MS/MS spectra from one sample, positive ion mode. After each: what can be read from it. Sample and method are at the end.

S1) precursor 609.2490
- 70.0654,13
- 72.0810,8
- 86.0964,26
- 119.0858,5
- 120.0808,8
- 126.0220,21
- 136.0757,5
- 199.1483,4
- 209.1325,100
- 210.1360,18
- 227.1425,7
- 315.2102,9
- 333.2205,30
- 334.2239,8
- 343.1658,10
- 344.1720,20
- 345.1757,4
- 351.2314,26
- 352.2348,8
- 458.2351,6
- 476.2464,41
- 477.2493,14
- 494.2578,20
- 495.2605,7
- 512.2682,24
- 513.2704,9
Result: Ion C26H45N2O10S2+, likely [M+NH4]+ of C26H41NO10S2; structure open. Class: Steroids and steroid derivatives. (p = 0.94). RT 2.9 min.
Peak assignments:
70.0654 = C4H8N+
72.0810 = C4H10N+
86.0964 = C5H12N+
119.0858 = C9H11+
120.0808 = C8H10N+
126.0220 = C2H8NO3S+
136.0757 = C8H10NO+
199.1483 = C15H19+
227.1425 = C16H19O+
494.2578 = C23H44NO6S2+
512.2682 = C26H42NO7S+ (H3NO3S lost)

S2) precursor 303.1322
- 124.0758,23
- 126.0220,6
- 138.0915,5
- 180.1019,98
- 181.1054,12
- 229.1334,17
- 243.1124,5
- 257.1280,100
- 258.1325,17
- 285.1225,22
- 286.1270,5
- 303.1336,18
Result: Ion C16H19N2O4+, likely [M+H]+ of C16H18N2O4; structure open. (p = 0.91). RT 3.1 min.
Peak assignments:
124.0758 = C7H10NO+
138.0915 = C8H12NO+
180.1019 = C10H14NO2+
229.1334 = C14H17N2O+ (C2H2O3 lost)
243.1124 = C14H15N2O2+ (C2H4O2 lost)
257.1280 = C15H17N2O2+ (CH2O2 lost)
285.1225 = C16H17N2O3+ (H2O lost)
303.1336 = C16H19N2O4+ (precursor)
Candidates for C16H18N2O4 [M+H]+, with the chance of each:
C=CC1=C(C)C(=CC2=C(C)C(CCC(=O)O)C(=O)N2)NC1=O: 0.17
not listed: 0.83

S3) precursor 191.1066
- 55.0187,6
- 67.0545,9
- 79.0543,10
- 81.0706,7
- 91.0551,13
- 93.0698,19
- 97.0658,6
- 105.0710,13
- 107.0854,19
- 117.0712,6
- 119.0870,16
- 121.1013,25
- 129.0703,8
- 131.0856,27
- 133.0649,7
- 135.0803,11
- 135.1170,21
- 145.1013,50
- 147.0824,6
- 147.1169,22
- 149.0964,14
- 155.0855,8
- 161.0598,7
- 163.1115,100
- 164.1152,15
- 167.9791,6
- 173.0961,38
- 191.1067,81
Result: Composition C12H15O2+; not identified further. (p = 1.00). RT 3.1 min.
Peak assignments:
55.0187 = C3H3O+
67.0545 = C5H7+
79.0543 = C6H7+
81.0706 = C6H9+
91.0551 = C7H7+
93.0698 = C7H9+ (C5H6O2 lost)
97.0658 = C6H9O+ (C6H6O lost)
105.0710 = C8H9+ (C4H6O2 lost)
107.0854 = C8H11+ (C4H4O2 lost)
121.1013 = C9H13+ (C3H2O2 lost)
129.0703 = C10H9+ (C2H6O2 lost)
131.0856 = C10H11+ (C2H4O2 lost)
133.0649 = C9H9O+ (C3H6O lost)
135.0803 = C9H11O+ (C3H4O lost)
135.1170 = C10H15+ (C2O2 lost)
145.1013 = C11H13+ (CH2O2 lost)
147.1169 = C11H15+ (CO2 lost)
149.0964 = C10H13O+ (C2H2O lost)
155.0855 = C12H11+ (2 H2O lost)
161.0598 = C10H9O2+ (C2H6 lost)
163.1115 = C11H15O+ (CO lost)
173.0961 = C12H13O+ (H2O lost)
191.1067 = C12H15O2+ (precursor)

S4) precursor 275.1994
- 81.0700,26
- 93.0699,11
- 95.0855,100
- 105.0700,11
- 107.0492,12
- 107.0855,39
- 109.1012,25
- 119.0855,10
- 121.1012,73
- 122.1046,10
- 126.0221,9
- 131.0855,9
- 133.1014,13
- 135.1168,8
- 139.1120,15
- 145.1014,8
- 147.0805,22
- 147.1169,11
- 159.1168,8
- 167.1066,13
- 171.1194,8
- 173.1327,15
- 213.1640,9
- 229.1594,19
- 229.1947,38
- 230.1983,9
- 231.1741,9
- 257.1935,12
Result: Composition C18H27O2+; not identified further. (p = 1.00). RT 3.1 min.
Peak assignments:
81.0700 = C6H9+
93.0699 = C7H9+
95.0855 = C7H11+
105.0700 = C8H9+
107.0492 = C7H7O+
107.0855 = C8H11+
109.1012 = C8H13+
119.0855 = C9H11+
121.1012 = C9H13+
131.0855 = C10H11+
133.1014 = C10H13+
135.1168 = C10H15+
139.1120 = C9H15O+
145.1014 = C11H13+
147.0805 = C10H11O+
147.1169 = C11H15+
159.1168 = C12H15+
167.1066 = C10H15O2+
173.1327 = C13H17+
213.1640 = C16H21+ (C2H6O2 lost)
229.1594 = C16H21O+ (C2H6O lost)
229.1947 = C17H25+ (CH2O2 lost)
231.1741 = C16H23O+ (C2H4O lost)

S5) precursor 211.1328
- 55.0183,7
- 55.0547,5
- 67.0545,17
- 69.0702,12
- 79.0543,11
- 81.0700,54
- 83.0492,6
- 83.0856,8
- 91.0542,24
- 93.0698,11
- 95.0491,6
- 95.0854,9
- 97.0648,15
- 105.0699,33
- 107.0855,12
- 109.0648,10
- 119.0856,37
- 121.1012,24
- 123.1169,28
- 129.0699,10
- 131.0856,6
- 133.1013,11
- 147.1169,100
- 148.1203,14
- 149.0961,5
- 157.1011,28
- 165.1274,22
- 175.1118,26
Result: Composition C12H19O3+; not identified further. Possibly formed in the source. (p = 1.00). RT 2.9 min.
Peak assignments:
55.0183 = C3H3O+
55.0547 = C4H7+
67.0545 = C5H7+
69.0702 = C5H9+
79.0543 = C6H7+
81.0700 = C6H9+
83.0492 = C5H7O+
83.0856 = C6H11+
91.0542 = C7H7+
93.0698 = C7H9+
95.0491 = C6H7O+
95.0854 = C7H11+
97.0648 = C6H9O+
105.0699 = C8H9+
107.0855 = C8H11+
109.0648 = C7H9O+
119.0856 = C9H11+ (C3H8O3 lost)
121.1012 = C9H13+ (C3H6O3 lost)
123.1169 = C9H15+ (C3H4O3 lost)
129.0699 = C10H9+ (C2H10O3 lost)
131.0856 = C10H11+ (C2H8O3 lost)
133.1013 = C10H13+ (C2H6O3 lost)
147.1169 = C11H15+ (CH2O2 + H2O lost)
149.0961 = C10H13O+ (C2H6O2 lost)
157.1011 = C12H13+ (3 H2O lost)
165.1274 = C11H17O+ (CH2O2 lost)
175.1118 = C12H15O+ (2 H2O lost)

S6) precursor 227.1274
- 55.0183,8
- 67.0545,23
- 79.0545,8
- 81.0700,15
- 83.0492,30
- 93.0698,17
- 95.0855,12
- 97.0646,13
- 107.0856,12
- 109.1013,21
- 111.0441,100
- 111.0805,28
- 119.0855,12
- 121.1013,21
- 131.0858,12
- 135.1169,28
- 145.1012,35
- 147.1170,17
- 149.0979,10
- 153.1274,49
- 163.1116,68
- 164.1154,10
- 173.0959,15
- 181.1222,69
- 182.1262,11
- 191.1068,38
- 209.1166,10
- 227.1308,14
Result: Composition C12H19O4+; not identified further. Possibly formed in the source. (p = 1.00). RT 3.1 min.
Peak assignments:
55.0183 = C3H3O+
67.0545 = C5H7+
79.0545 = C6H7+
81.0700 = C6H9+
83.0492 = C5H7O+
93.0698 = C7H9+
95.0855 = C7H11+
97.0646 = C6H9O+
107.0856 = C8H11+
109.1013 = C8H13+
111.0441 = C6H7O2+
111.0805 = C7H11O+
119.0855 = C9H11+
121.1013 = C9H13+
131.0858 = C10H11+ (C2H8O4 lost)
135.1169 = C10H15+ (C2H4O4 lost)
145.1012 = C11H13+ (CH6O4 lost)
147.1170 = C11H15+ (CH4O4 lost)
153.1274 = C10H17O+ (C2H2O3 lost)
163.1116 = C11H15O+ (CH2O2 + H2O lost)
173.0959 = C12H13O+ (3 H2O lost)
181.1222 = C11H17O2+ (CH2O2 lost)
191.1068 = C12H15O2+ (2 H2O lost)
209.1166 = C12H17O3+ (H2O lost)

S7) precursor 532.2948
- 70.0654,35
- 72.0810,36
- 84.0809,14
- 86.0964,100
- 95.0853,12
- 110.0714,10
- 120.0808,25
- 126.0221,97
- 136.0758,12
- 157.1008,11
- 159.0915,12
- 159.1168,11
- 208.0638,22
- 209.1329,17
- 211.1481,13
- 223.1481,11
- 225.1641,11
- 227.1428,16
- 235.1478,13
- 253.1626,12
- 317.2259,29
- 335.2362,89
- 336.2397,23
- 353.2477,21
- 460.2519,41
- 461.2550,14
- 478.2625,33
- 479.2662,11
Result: Ion C26H46NO8S+, likely [M+H]+ of C26H45NO8S; structure open. Class: Steroids and steroid derivatives. (p = 0.92). RT 2.9 min.
Peak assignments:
70.0654 = C4H8N+
72.0810 = C4H10N+
84.0809 = C5H10N+
86.0964 = C5H12N+
95.0853 = C7H11+
120.0808 = C8H10N+
126.0221 = C2H8NO3S+
136.0758 = C8H10NO+
157.1008 = C12H13+
159.1168 = C12H15+
208.0638 = C7H14NO4S+
209.1329 = C16H17+
211.1481 = C16H19+
223.1481 = C17H19+
225.1641 = C17H21+
227.1428 = C16H19O+
235.1478 = C18H19+
253.1626 = C15H25OS+
317.2259 = C24H29+
335.2362 = C24H31O+
353.2477 = C24H33O2+
460.2519 = C26H38NO4S+ (H8O4 lost)
478.2625 = C26H40NO5S+ (3 H2O lost)
Candidates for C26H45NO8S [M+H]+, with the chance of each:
CC(CCC(=O)NCCS(=O)(=O)O)C1CCC2(O)C3C(O)CC4CC(O)CC(O)C4(C)C3CCC12C: 0.04
CC(CCC(=O)NCCS(=O)(=O)O)C1CCC2C3C(O)C(O)C4CC(O)CCC4(C)C3CC(O)C12C (in silico): 0.03
CC(CCC(=O)NCCS(=O)(=O)O)C1C(O)CC2C3C(O)C(O)C4CC(O)CCC4(C)C3CCC21C (in silico): 0.03
not listed: 0.90

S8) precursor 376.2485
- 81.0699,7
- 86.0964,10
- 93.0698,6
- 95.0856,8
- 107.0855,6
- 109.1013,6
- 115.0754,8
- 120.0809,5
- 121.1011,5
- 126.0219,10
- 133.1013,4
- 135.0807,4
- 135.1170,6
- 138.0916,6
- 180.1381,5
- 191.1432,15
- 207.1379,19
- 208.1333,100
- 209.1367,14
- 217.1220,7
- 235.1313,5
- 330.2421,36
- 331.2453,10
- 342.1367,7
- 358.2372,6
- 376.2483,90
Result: Best ion formula, uncertain: C22H34NO4+. (p = 0.69). RT 3.1 min.
Peak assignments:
81.0699 = C6H9+
86.0964 = C5H12N+
93.0698 = C7H9+
95.0856 = C7H11+
107.0855 = C8H11+
109.1013 = C8H13+
115.0754 = C6H11O2+
120.0809 = C8H10N+
121.1011 = C9H13+
133.1013 = C10H13+
135.0807 = C9H11O+
135.1170 = C10H15+
138.0916 = C8H12NO+
180.1381 = C11H18NO+
191.1432 = C13H19O+
207.1379 = C13H19O2+
208.1333 = C12H18NO2+
217.1220 = C14H17O2+
235.1313 = C14H19O3+
330.2421 = C21H32NO2+ (CH2O2 lost)
358.2372 = C22H32NO3+ (H2O lost)
376.2483 = C22H34NO4+ (precursor)

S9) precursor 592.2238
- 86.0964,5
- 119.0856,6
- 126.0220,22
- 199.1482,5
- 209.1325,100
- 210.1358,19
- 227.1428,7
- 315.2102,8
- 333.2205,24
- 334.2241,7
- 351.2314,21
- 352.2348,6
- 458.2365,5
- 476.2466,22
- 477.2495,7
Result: Composition C26H42NO10S2+; not identified further. Class: Steroids and steroid derivatives. (p = 0.90). RT 2.9 min.
Peak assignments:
86.0964 = C5H12N+
119.0856 = C9H11+
126.0220 = C2H8NO3S+
199.1482 = C15H19+
209.1325 = C16H17+
227.1428 = C16H19O+
315.2102 = C24H27+
333.2205 = C24H29O+
351.2314 = C24H31O2+

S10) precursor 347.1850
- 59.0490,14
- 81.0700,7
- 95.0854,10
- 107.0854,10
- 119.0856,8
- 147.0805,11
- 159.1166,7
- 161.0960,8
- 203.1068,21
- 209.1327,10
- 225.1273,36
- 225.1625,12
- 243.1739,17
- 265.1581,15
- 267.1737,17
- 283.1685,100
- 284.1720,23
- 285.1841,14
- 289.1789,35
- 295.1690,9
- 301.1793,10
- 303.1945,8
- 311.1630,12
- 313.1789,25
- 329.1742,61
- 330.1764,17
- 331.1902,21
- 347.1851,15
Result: Composition C20H27O5+; not identified further. (p = 1.00). RT 2.9 min.
Peak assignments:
59.0490 = C3H7O+
81.0700 = C6H9+
95.0854 = C7H11+
107.0854 = C8H11+
119.0856 = C9H11+
147.0805 = C10H11O+
159.1166 = C12H15+
161.0960 = C11H13O+
203.1068 = C13H15O2+
209.1327 = C16H17+
225.1273 = C16H17O+
225.1625 = C17H21+
243.1739 = C17H23O+
265.1581 = C19H21O+ (CH6O4 lost)
267.1737 = C19H23O+ (CH4O4 lost)
283.1685 = C19H23O2+ (CH2O2 + H2O lost)
285.1841 = C19H25O2+ (CH2O3 lost)
289.1789 = C18H25O3+ (C2H2O2 lost)
301.1793 = C19H25O3+ (CH2O2 lost)
303.1945 = C19H27O3+ (CO2 lost)
311.1630 = C20H23O3+ (2 H2O lost)
329.1742 = C20H25O4+ (H2O lost)
347.1851 = C20H27O5+ (precursor)

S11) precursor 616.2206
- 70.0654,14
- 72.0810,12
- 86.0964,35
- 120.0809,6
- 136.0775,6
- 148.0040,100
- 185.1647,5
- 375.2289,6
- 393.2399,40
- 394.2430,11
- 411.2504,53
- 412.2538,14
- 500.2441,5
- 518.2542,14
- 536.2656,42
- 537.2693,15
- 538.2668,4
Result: Ion C26H43NNaO10S2+, likely [M+Na]+ of C26H43NO10S2; structure open. (p = 0.97). RT 3.0 min.
Peak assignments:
70.0654 = C4H8N+
72.0810 = C4H10N+
86.0964 = C5H12N+
120.0809 = C8H10N+
411.2504 = C24H36NaO4+
518.2542 = C26H41NNaO6S+ (H2O4S lost)
536.2656 = C26H43NNaO7S+ (SO3 lost)
Candidates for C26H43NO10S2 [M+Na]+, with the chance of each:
CC(CCC(=O)NCCS(=O)(=O)O)C1CCC2C3C(=O)CC4CC(OS(=O)(=O)O)CCC4(C)C3CC(O)C12C (in silico): 0.07
CC(CCC(=O)NCCS(=O)(=O)O)C1CCC2C3C(OS(=O)(=O)O)CC4CC(=O)CCC4(C)C3CC(O)C12C (in silico): 0.04
not listed: 0.89

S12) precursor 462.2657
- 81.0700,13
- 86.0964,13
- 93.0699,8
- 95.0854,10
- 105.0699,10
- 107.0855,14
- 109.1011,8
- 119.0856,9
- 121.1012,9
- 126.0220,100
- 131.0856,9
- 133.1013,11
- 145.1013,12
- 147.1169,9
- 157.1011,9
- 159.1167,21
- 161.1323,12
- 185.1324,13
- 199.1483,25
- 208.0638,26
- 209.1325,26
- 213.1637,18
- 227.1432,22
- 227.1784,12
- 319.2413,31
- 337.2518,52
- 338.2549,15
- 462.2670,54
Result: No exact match. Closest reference: Taurodeoxycholic acid, CC(CCC(=O)NCCS(=O)(=O)O)C1CCC2C3CCC4CC(O)CCC4(C)C3CC(O)C12C ([M+H-2H2O]+ 464.2829), shifted by -2.0157 (-H2). Ion formula C26H40NO4S+. The link is tentative. RT 3.1 min.
Peak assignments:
105.0699 = C8H9+
107.0855 = C8H11+
109.1011 = C8H13+
119.0856 = C9H11+
121.1012 = C9H13+
126.0220 = C2H8NO3S+
131.0856 = C10H11+
133.1013 = C10H13+
145.1013 = C11H13+
147.1169 = C11H15+
157.1011 = C12H13+
159.1167 = C12H15+
161.1323 = C12H17+
185.1324 = C14H17+
199.1483 = C15H19+
208.0638 = C7H14NO4S+
209.1325 = C16H17+
213.1637 = C16H21+
227.1432 = C16H19O+
227.1784 = C17H23+
319.2413 = C24H31+
337.2518 = C24H33O+
462.2670 = C26H40NO4S+ (precursor)

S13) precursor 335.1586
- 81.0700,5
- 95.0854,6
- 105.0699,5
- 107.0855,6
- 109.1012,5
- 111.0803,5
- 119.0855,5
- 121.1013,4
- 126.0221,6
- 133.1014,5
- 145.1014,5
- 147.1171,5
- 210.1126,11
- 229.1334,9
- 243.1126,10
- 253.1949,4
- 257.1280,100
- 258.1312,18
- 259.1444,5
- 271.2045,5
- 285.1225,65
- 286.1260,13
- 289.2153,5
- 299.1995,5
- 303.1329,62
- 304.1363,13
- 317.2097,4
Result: Ion C17H23N2O5+, likely [M+H]+ of C17H22N2O5; structure open. (p = 0.95). RT 3.1 min.
Peak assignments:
81.0700 = C6H9+
95.0854 = C7H11+
105.0699 = C8H9+
107.0855 = C8H11+
109.1012 = C8H13+
111.0803 = C7H11O+
119.0855 = C9H11+
121.1013 = C9H13+
133.1014 = C10H13+
145.1014 = C11H13+
147.1171 = C11H15+
210.1126 = C11H16NO3+
229.1334 = C14H17N2O+
243.1126 = C14H15N2O2+ (C3H8O3 lost)
257.1280 = C15H17N2O2+ (C2H6O3 lost)
259.1444 = C15H19N2O2+ (C2H4O3 lost)
285.1225 = C16H17N2O3+ (CH6O2 lost)
303.1329 = C16H19N2O4+ (CH4O lost)

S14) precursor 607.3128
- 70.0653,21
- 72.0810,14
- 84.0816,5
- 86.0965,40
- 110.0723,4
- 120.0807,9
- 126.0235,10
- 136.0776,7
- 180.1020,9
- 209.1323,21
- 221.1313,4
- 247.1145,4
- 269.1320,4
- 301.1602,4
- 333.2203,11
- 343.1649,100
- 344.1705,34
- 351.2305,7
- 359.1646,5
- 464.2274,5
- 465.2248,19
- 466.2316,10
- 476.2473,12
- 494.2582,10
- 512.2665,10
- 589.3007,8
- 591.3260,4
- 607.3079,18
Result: Ion C33H43N4O7+, likely [M+H]+ of C33H42N4O7; structure open. (p = 0.94). RT 3.0 min.
Peak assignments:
70.0653 = C4H8N+
72.0810 = C4H10N+
84.0816 = C5H10N+
86.0965 = C5H12N+
120.0807 = C8H10N+
180.1020 = C10H14NO2+
209.1323 = C16H17+
221.1313 = C17H17+
269.1320 = C21H17+
301.1602 = C22H21O+
333.2203 = C24H29O+
343.1649 = C19H23N2O4+
359.1646 = C24H23O3+
465.2248 = C28H33O6+
466.2316 = C26H32N3O5+
476.2473 = C32H32N2O2+•
512.2665 = C29H38NO7+ (C4H5N3 lost)
589.3007 = C33H41N4O6+ (H2O lost)
607.3079 = C33H43N4O7+ (precursor)

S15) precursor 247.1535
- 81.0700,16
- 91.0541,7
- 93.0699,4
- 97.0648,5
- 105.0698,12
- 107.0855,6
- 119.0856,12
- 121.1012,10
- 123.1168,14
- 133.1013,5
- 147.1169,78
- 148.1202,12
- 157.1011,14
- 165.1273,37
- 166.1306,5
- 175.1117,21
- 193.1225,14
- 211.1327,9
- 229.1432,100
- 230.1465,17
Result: Ion C12H23O5+, likely [M+H]+ of C12H22O5; structure open. (p = 0.99). RT 2.9 min.
Peak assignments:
81.0700 = C6H9+
91.0541 = C7H7+
93.0699 = C7H9+
97.0648 = C6H9O+
105.0698 = C8H9+
107.0855 = C8H11+
119.0856 = C9H11+
121.1012 = C9H13+
123.1168 = C9H15+
133.1013 = C10H13+
147.1169 = C11H15+
157.1011 = C12H13+ (H10O5 lost)
165.1273 = C11H17O+ (CH6O4 lost)
175.1117 = C12H15O+ (H8O4 lost)
193.1225 = C12H17O2+ (3 H2O lost)
211.1327 = C12H19O3+ (2 H2O lost)
229.1432 = C12H21O4+ (H2O lost)
Candidates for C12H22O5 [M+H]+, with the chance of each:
3-hydroxydodecanedioic acid, O=C(O)CCCCCCCCC(O)CC(=O)O: 0.43
6-hydroxydodecanedioic acid, O=C(O)CCCCCC(O)CCCCC(=O)O: 0.08
5-hydroxydodecanedioic acid, O=C(O)CCCCCCC(O)CCCC(=O)O: 0.05
not listed: 0.44

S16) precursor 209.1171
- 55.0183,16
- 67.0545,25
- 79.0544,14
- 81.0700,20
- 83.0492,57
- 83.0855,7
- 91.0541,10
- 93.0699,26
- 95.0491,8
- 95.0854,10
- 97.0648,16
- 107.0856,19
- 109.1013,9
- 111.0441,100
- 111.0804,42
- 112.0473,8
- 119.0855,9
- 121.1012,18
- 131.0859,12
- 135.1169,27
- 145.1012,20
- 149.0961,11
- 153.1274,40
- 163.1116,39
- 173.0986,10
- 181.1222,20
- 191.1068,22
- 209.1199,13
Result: Composition C12H17O3+; not identified further. Possibly formed in the source. (p = 1.00). RT 3.1 min.
Peak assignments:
55.0183 = C3H3O+
67.0545 = C5H7+
79.0544 = C6H7+
81.0700 = C6H9+
83.0492 = C5H7O+
83.0855 = C6H11+
91.0541 = C7H7+
93.0699 = C7H9+
95.0491 = C6H7O+
95.0854 = C7H11+
97.0648 = C6H9O+
107.0856 = C8H11+
109.1013 = C8H13+
111.0441 = C6H7O2+ (C6H10O lost)
111.0804 = C7H11O+ (C5H6O2 lost)
119.0855 = C9H11+ (C3H6O3 lost)
121.1012 = C9H13+ (C3H4O3 lost)
131.0859 = C10H11+ (C2H6O3 lost)
135.1169 = C10H15+ (C2H2O3 lost)
145.1012 = C11H13+ (CH2O2 + H2O lost)
149.0961 = C10H13O+ (C2H4O2 lost)
153.1274 = C10H17O+ (C2O2 lost)
163.1116 = C11H15O+ (CH2O2 lost)
181.1222 = C11H17O2+ (CO lost)
191.1068 = C12H15O2+ (H2O lost)

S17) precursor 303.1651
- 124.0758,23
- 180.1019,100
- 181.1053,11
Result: No confident match or formula. RT 3.0 min.

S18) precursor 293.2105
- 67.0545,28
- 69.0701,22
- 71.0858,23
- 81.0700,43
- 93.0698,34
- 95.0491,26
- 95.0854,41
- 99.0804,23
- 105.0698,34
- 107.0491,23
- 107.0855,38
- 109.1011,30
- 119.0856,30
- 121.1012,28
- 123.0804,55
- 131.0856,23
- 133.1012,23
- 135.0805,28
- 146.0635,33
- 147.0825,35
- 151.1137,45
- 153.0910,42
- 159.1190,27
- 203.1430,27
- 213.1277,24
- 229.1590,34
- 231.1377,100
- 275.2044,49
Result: Ion C18H29O3+, likely [M+H]+ of C18H28O3; structure open. (p = 0.90). RT 3.1 min.
Peak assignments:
67.0545 = C5H7+
69.0701 = C5H9+
71.0858 = C5H11+
81.0700 = C6H9+
93.0698 = C7H9+
95.0491 = C6H7O+
95.0854 = C7H11+
99.0804 = C6H11O+
105.0698 = C8H9+
107.0491 = C7H7O+
107.0855 = C8H11+
109.1011 = C8H13+
119.0856 = C9H11+
121.1012 = C9H13+
123.0804 = C8H11O+
131.0856 = C10H11+
133.1012 = C10H13+
135.0805 = C9H11O+
153.0910 = C9H13O2+
203.1430 = C14H19O+ (C4H10O2 lost)
213.1277 = C15H17O+ (C3H12O2 lost)
229.1590 = C16H21O+ (C2H8O2 lost)
231.1377 = C15H19O2+ (C3H10O lost)

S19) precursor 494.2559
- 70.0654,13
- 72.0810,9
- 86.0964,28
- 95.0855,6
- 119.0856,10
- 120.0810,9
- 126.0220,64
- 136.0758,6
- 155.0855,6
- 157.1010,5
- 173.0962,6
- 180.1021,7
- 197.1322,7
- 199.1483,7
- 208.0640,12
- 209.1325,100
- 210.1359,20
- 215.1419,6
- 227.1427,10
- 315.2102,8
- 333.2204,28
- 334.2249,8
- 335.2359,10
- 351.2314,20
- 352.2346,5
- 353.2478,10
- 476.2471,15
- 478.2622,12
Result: Level 3: related to the [M+H]+ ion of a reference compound, CC(CCC(=O)NCCS(=O)(=O)O)C1CCC2C3C=CC4CC(=O)CCC4(C)C3CC(O)C12C, with -H2 (-2.0157 Da). Formula C26H39NO6S, [M+H]+. The scaffold is a hypothesis. RT 2.9 min.
Peak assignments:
70.0654 = C4H8N+
86.0964 = C5H12N+
95.0855 = C7H11+
119.0856 = C9H11+
126.0220 = C2H8NO3S+
155.0855 = C12H11+
157.1010 = C12H13+
173.0962 = C12H13O+
197.1322 = C15H17+
199.1483 = C15H19+
208.0640 = C7H14NO4S+
209.1325 = C16H17+
215.1419 = C15H19O+
227.1427 = C16H19O+
315.2102 = C24H27+
333.2204 = C24H29O+
335.2359 = C24H31O+
351.2314 = C24H31O2+
353.2478 = C24H33O2+
476.2471 = C26H38NO5S+ (H2O lost)

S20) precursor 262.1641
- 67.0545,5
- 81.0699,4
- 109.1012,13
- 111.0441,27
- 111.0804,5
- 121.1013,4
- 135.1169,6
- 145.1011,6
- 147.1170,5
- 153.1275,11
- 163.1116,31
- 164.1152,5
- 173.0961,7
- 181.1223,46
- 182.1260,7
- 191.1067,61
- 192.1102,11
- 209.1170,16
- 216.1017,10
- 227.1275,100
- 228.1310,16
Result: Ion C12H24NO5+, likely [M+NH4]+ of C12H20O5; structure open. (p = 0.99). RT 3.1 min.
Peak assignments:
67.0545 = C5H7+
81.0699 = C6H9+
109.1012 = C8H13+
111.0441 = C6H7O2+
111.0804 = C7H11O+
121.1013 = C9H13+
135.1169 = C10H15+
145.1011 = C11H13+
147.1170 = C11H15+
153.1275 = C10H17O+
163.1116 = C11H15O+ (CH9NO4 lost)
173.0961 = C12H13O+ (H11NO4 lost)
181.1223 = C11H17O2+ (CH7NO3 lost)
191.1067 = C12H15O2+ (H9NO3 lost)
209.1170 = C12H17O3+ (2 H2O + NH3 lost)
227.1275 = C12H19O4+ (H2O + NH3 lost)
Candidates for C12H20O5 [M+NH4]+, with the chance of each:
4-Oxododecanedioic acid, O=C(O)CCCCCCCC(=O)CCC(=O)O: 0.30
6-Oxododecanedioic acid, O=C(O)CCCCCC(=O)CCCCC(=O)O: 0.04
not listed: 0.66

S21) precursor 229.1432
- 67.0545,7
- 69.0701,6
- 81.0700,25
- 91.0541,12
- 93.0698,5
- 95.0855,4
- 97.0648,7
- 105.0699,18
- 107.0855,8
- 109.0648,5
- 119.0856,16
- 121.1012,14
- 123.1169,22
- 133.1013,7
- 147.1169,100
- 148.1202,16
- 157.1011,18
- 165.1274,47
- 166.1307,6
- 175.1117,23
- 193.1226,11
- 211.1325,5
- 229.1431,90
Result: Composition C12H21O4+; not identified further. (p = 1.00). RT 2.9 min.
Peak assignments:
67.0545 = C5H7+
69.0701 = C5H9+
81.0700 = C6H9+
91.0541 = C7H7+
93.0698 = C7H9+
95.0855 = C7H11+
97.0648 = C6H9O+
105.0699 = C8H9+
107.0855 = C8H11+
109.0648 = C7H9O+
119.0856 = C9H11+
121.1012 = C9H13+
123.1169 = C9H15+
133.1013 = C10H13+ (C2H8O4 lost)
147.1169 = C11H15+ (CH6O4 lost)
157.1011 = C12H13+ (H8O4 lost)
165.1274 = C11H17O+ (CH2O2 + H2O lost)
175.1117 = C12H15O+ (3 H2O lost)
193.1226 = C12H17O2+ (2 H2O lost)
211.1325 = C12H19O3+ (H2O lost)
229.1431 = C12H21O4+ (precursor)

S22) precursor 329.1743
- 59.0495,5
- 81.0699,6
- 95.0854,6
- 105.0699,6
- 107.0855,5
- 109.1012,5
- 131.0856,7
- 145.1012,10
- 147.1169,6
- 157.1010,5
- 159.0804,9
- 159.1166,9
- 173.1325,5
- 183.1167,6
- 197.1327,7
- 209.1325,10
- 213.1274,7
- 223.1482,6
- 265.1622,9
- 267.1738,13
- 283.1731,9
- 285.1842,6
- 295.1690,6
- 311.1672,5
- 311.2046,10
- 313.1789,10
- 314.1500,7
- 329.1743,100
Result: Level 4: C20H25O4+. RT 2.9 min.
Peak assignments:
59.0495 = C3H7O+
81.0699 = C6H9+
95.0854 = C7H11+
105.0699 = C8H9+
107.0855 = C8H11+
109.1012 = C8H13+
131.0856 = C10H11+
145.1012 = C11H13+
147.1169 = C11H15+
157.1010 = C12H13+
159.0804 = C11H11O+
159.1166 = C12H15+
173.1325 = C13H17+
183.1167 = C14H15+
197.1327 = C15H17+
209.1325 = C16H17+
213.1274 = C15H17O+
223.1482 = C17H19+
267.1738 = C19H23O+ (CH2O3 lost)
285.1842 = C19H25O2+ (CO2 lost)
314.1500 = C19H22O4+•
329.1743 = C20H25O4+ (precursor)

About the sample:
Source: Mus musculus
Mass spectrometer: Q-Exactive
Preparation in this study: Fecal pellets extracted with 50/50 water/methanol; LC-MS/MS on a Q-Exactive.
Time: collection 5
Material: feces
Latitude and longitude as deposited: 32.84 N, 117.26 W
Cage: 9
Genotype: LDLR knockout
Extract: 50/50 water/methanol
Dose: 4 weeks
Medium: high-fat diet
Setting: In chamber
Treatment: intermittent hypoxia (IHH)
Title: Mouse Fecal Metabolites
Keywords: Mouse, Fecal, Feces
Repository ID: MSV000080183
